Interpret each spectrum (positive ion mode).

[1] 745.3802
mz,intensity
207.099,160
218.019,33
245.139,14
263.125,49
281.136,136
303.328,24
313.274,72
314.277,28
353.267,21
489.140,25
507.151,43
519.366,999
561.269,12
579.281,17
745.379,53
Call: No annotation. Observed at 960 s.

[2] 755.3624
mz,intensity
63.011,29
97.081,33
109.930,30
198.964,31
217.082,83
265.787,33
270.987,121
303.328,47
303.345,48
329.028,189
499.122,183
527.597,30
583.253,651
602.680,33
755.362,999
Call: Unassigned. Observed at 961 s.

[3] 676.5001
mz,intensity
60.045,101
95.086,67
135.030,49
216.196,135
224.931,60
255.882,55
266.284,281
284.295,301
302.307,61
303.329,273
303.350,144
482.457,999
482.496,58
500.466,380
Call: Likely formula C36H69NO10 ([M+H]+, ion C36H70NO10+). Estimated probability 0.92. Observed at 963 s.
Peak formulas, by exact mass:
60.045 = C2H6NO+
95.086 = C7H11+
135.030 = C4H7O5+
216.196 = C12H26NO2+
266.284 = C18H36N+
284.295 = C18H38NO+
302.307 = C18H40NO2+
482.457 = C30H60NO3+
482.496 = C31H64NO2+
Possible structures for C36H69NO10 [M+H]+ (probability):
CCCCCCCCCCCCCCCC(O)C(COC1OC(C(=O)O)C(O)C(O)C1O)NC(=O)C(O)CCCCCCCCCC (in silico) (0.19)
other (0.81)

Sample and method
Listed for the study as a whole: Synechococcus, environmental samples
Mass spectrometer: Orbitrap QExactive HF
Preparation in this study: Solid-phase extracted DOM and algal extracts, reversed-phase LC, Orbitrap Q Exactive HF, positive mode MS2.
Run details: material: algal extract
Title: DOM Interlab-LCMS 2021 - lab15
